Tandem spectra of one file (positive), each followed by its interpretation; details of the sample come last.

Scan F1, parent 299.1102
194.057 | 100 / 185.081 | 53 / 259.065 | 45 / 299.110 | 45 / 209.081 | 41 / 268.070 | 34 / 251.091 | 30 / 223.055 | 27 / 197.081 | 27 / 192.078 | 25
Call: Composition C14H19O7+; not identified further. Elutes at 101 s.
Assigned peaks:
- 185.081 C9H13O4+
- 192.078 C11H12O3+•
- 194.057 C10H10O4+•
- 197.081 C10H13O4+
- 209.081 C11H13O4+ (loss of C3H6O3)
- 251.091 C13H15O5+ (loss of CH4O2)
- 299.110 C14H19O7+ precursor

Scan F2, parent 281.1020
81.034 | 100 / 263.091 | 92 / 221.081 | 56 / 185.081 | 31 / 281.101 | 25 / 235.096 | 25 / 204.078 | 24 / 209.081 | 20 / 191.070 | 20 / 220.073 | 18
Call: Composition C14H17O6+; not identified further. Elutes at 102 s.
Assigned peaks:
- 81.034 C5H5O+
- 185.081 C9H13O4+ (loss of C5H4O2)
- 191.070 C11H11O3+ (loss of C3H6O3)
- 204.078 C12H12O3+•
- 209.081 C11H13O4+ (loss of C3H4O2)
- 220.073 C12H12O4+•
- 221.081 C12H13O4+ (loss of C2H4O2)
- 235.096 C13H15O4+ (loss of CH2O2)
- 263.091 C14H15O5+ (loss of H2O)
- 281.101 C14H17O6+ precursor

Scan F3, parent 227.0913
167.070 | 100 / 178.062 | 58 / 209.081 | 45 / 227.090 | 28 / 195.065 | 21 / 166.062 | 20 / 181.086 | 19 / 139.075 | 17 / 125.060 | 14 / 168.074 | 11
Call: Composition C11H15O5+; not identified further. Elutes at 102 s.
Assigned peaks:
- 125.060 C7H9O2+
- 139.075 C8H11O2+ (loss of C3H4O3)
- 166.062 C9H10O3+•
- 167.070 C9H11O3+ (loss of C2H4O2)
- 178.062 C10H10O3+•
- 181.086 C10H13O3+ (loss of CH2O2)
- 195.065 C10H11O4+ (loss of CH4O)
- 209.081 C11H13O4+ (loss of H2O)
- 227.090 C11H15O5+ precursor

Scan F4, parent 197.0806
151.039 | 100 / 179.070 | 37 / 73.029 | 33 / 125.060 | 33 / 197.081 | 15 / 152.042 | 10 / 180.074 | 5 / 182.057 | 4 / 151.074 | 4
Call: Composition C10H13O4+; not identified further. Elutes at 103 s.
Assigned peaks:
- 73.029 C3H5O2+
- 125.060 C7H9O2+ (loss of C3H4O2)
- 151.039 C8H7O3+ (loss of C2H6O)
- 179.070 C10H11O3+ (loss of H2O)
- 197.081 C10H13O4+ precursor

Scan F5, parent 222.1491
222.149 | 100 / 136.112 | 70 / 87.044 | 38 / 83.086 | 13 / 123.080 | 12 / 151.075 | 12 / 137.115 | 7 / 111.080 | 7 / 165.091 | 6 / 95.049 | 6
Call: Composition C13H20NO2+; not identified further. Elutes at 103 s.
Assigned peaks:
- 83.086 C6H11+
- 87.044 C4H7O2+
- 95.049 C6H7O+
- 111.080 C7H11O+
- 136.112 C9H14N+ (loss of C4H6O2)
- 151.075 C9H11O2+ (loss of C4H9N)
- 165.091 C10H13O2+ (loss of C3H7N)
- 222.149 C13H20NO2+ precursor

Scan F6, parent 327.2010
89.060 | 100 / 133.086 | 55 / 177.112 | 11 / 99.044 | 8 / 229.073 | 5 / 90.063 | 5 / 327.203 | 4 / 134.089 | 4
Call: Best structure, with high confidence: heptaethylene glycol, OCCOCCOCCOCCOCCOCCOCCO (C14H30O8, [M+H]+). Elutes at 104 s.
Assigned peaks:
- 89.060 C4H9O2+
- 99.044 C5H7O2+
- 133.086 C6H13O3+
- 177.112 C8H17O4+
- 327.203 C14H31O8+ precursor
Candidates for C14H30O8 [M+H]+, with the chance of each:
- heptaethylene glycol, OCCOCCOCCOCCOCCOCCOCCO, p=0.95
- something else, p=0.05

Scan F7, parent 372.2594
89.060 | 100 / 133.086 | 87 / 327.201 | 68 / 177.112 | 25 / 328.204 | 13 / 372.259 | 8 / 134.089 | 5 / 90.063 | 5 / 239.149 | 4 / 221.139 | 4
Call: Ion C16H38NO8+, likely [M+NH4]+ of C16H34O8; structure open. Elutes at 104 s.
Assigned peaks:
- 89.060 C4H9O2+
- 133.086 C6H13O3+
- 177.112 C8H17O4+
- 239.149 C10H23O6+
- 327.201 C14H31O8+ (loss of C2H7N)
- 372.259 C16H38NO8+ precursor
Candidates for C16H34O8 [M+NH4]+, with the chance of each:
- CCOCCOCCOCCOCCOCCOCCOCCO, p=0.20
- something else, p=0.80

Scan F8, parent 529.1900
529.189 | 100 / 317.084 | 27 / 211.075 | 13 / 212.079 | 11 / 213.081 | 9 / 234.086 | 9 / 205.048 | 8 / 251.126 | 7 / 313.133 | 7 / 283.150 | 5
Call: Ion C22H34NaO13+, likely [M+Na]+ of C22H34O13; structure open. Elutes at 105 s.
Assigned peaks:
- 205.048 C9H10NaO4+
- 211.075 C14H11O2+
- 234.086 C11H15NaO4+•
- 251.126 C12H20NaO4+
- 283.150 C22H19+
- 317.084 C11H18NaO9+
- 529.189 C22H34NaO13+ precursor

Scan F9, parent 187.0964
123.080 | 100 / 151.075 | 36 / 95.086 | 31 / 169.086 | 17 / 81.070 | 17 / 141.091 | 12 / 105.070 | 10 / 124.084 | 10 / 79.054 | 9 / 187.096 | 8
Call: Composition C9H15O4+; not identified further. Elutes at 105 s.
Assigned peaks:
- 79.054 C6H7+
- 81.070 C6H9+
- 95.086 C7H11+ (loss of C2H4O4)
- 105.070 C8H9+ (loss of CH6O4)
- 141.091 C8H13O2+ (loss of CH2O2)
- 151.075 C9H11O2+ (loss of 2 H2O)
- 169.086 C9H13O3+ (loss of H2O)
- 187.096 C9H15O4+ precursor

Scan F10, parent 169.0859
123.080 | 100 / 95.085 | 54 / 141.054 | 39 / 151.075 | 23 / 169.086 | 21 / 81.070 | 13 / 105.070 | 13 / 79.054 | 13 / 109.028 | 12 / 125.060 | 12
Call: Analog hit: Terrein | CCCC1CC(=O)C(=O)C1=O | [M+H]+ | delta +14.0157 | +CH2. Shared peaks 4, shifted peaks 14. That gives C9H12O3 ([M+H]+). Treat the relationship as a lead only. Co-elutes with F9, which gives this ion as a fragment: possibly formed in the source. Elutes at 105 s.
Assigned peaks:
- 79.054 C6H7+ (loss of C3H6O3)
- 81.070 C6H9+ (loss of C3H4O3)
- 95.085 C7H11+ (loss of C2H2O3)
- 105.070 C8H9+ (loss of CH2O2 + H2O)
- 109.028 C6H5O2+ (loss of C3H8O)
- 125.060 C7H9O2+ (loss of C2H4O)
- 151.075 C9H11O2+ (loss of H2O)
- 169.086 C9H13O3+ precursor

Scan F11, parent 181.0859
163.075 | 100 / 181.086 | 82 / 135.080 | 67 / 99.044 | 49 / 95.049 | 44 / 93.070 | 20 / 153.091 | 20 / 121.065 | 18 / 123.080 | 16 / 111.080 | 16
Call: Composition C10H13O3+; not identified further. Elutes at 106 s.
Assigned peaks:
- 93.070 C7H9+ (loss of C3H4O3)
- 95.049 C6H7O+ (loss of C4H6O2)
- 99.044 C5H7O2+ (loss of C5H6O)
- 111.080 C7H11O+ (loss of C3H2O2)
- 121.065 C8H9O+ (loss of C2H4O2)
- 135.080 C9H11O+ (loss of CH2O2)
- 153.091 C9H13O2+ (loss of CO)
- 163.075 C10H11O2+ (loss of H2O)
- 181.086 C10H13O3+ precursor

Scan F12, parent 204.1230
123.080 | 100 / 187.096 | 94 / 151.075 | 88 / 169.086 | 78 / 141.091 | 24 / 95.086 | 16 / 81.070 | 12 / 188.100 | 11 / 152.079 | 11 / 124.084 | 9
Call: Composition C9H18NO4+; not identified further. Elutes at 106 s.
Assigned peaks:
- 81.070 C6H9+
- 95.086 C7H11+
- 141.091 C8H13O2+ (loss of CH5NO2)
- 151.075 C9H11O2+ (loss of 2 H2O + NH3)
- 169.086 C9H13O3+ (loss of H2O + NH3)
- 187.096 C9H15O4+ (loss of NH3)

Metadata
Organism: Homo sapiens
Instrument: Q Exactive
Study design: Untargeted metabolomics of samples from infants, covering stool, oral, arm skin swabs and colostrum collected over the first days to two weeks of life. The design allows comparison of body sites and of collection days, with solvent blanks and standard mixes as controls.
Time: day 4
Material: arm skin swab
Method: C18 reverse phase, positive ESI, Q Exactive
Extract: ethanol-water (9:1)
Tags: SEED, untargeted metabolomics, fecal
